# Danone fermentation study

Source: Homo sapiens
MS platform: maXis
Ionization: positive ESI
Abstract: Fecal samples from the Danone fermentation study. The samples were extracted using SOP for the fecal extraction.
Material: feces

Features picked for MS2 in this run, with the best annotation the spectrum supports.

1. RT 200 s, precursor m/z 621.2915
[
603.2832 / 100 C33H39N4O7+
621.2885 / 89 C33H41N4O8+ precursor
577.2993 / 88 C32H41N4O6+
311.1392 / 82 C18H19N2O3+
452.2186 / 74 C25H30N3O5+
339.1340 / 61 C19H19N2O4+
337.1194 / 49 C19H17N2O4+
164.0714 / 46
279.1120 / 40 C17H15N2O2+
313.1538 / 39 C18H21N2O3+
604.2857 / 36
578.3110 / 32
305.1378 / 32
453.2206 / 27
338.1244 / 25 C16H20NO7+
310.1343 / 24 C21H16N3+
287.1367 / 21 C13H21NO6+•
312.1437 / 18
462.2051 / 18 C31H28NO3+
136.0754 / 17 C8H10NO+
297.1242 / 16 C17H17N2O3+
298.1250 / 16 C9H20N3O8+
357.1405 / 15 C14H21N4O7+
166.0849 / 13 C7H10N4O+•
291.1725 / 13
309.1250 / 13 C21H15N3+•
180.1016 / 12 C10H14NO2+
277.1064 / 12
]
Ion C33H41N4O8+, likely [M+H]+ of C33H40N4O8; structure open. Class: Tetrapyrroles and derivatives.

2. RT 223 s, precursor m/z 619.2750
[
575.2890 / 100 C32H39N4O6+
287.1401 / 49 C16H19N2O3+
576.2870 / 41
289.1544 / 33 C16H21N2O3+
619.2762 / 25 C33H39N4O8+ precursor
434.2090 / 22
601.2630 / 17 C33H37N4O7+
148.0765 / 17
140.0695 / 15 C7H10NO2+
435.2141 / 12
460.1810 / 9
402.1808 / 8 C24H24N3O3+
229.1317 / 8
290.1599 / 8
288.1413 / 7
436.2175 / 7
122.0598 / 6 C7H8NO+
602.2607 / 6
461.1928 / 6
313.1179 / 5 C17H17N2O4+
307.1503 / 5 C12H23N2O7+
401.1703 / 5 C21H25N2O6+
416.1967 / 5 C25H26N3O3+
417.2010 / 5 C22H29N2O6+
392.1971 / 4 C23H26N3O3+
403.1837 / 4
337.1089 / 4 C21H13N4O+
378.1784 / 4
]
Ion C33H39N4O8+, likely [M+H]+ of C33H38N4O8; structure open. Class: Tetrapyrroles and derivatives.
Structure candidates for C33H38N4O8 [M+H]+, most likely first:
C=CC1=C(C)C(Cc2[nH]c(C3c4[nH]c(CC5NC(=O)C(C)=C5CCO)c(C)c4C(=O)C3C(=O)O)c(CCC(=O)O)c2C)NC1=O (in silico) (0.16)
none of these (0.84)

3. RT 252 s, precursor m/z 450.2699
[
415.2340 / 100 C21H35O8+
227.1289 / 95 C15H17NO+•
245.1400 / 74 C15H19NO2+•
397.2200 / 50 C21H33O7+
416.2325 / 28
125.0961 / 25 C8H13O+
189.1081 / 24
171.1004 / 19 C9H15O3+
227.0995 / 14
246.1440 / 13
398.2224 / 11
448.2449 / 9
417.2404 / 9
415.3181 / 8
228.1333 / 8
205.1230 / 8 C13H17O2+
134.0163 / 6
213.1370 / 6
419.2415 / 6
448.2782 / 6
249.1479 / 6
183.0454 / 6
264.0781 / 6
351.2102 / 6
447.1929 / 6
447.2258 / 6
172.0630 / 6
355.3564 / 6
]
The ion is C21H40NO9+. Class: Glycerolipids.

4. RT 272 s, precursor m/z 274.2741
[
274.2742 / 100 C16H36NO2+ precursor
256.2639 / 13 C16H34NO+
88.0762 / 4 C4H10NO+
106.0859 / 4 C4H12NO2+
179.1196 / 2
217.0826 / 2
264.1122 / 2
151.0512 / 2
85.1009 / 2 C6H13+
192.0757 / 2
235.1361 / 2
82.0253 / 1
145.1715 / 1
199.0784 / 1
106.0432 / 1
175.0341 / 1
233.0846 / 1
238.2019 / 1
129.0310 / 1
160.9962 / 1
141.1283 / 1
227.1325 / 1
123.0798 / 1
230.2452 / 1
271.1510 / 1
106.0128 / 1
160.0185 / 1
197.0536 / 1
]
The ion is C16H36NO2+.
Structure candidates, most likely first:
Palmitic acid, CCCCCCCCCCCCCCCC(=O)O as [M+NH4]+ (0.26)
Lauryldiethanolamine, CCCCCCCCCCCCN(CCO)CCO as [M+H]+ (0.15)
none of these (0.59)
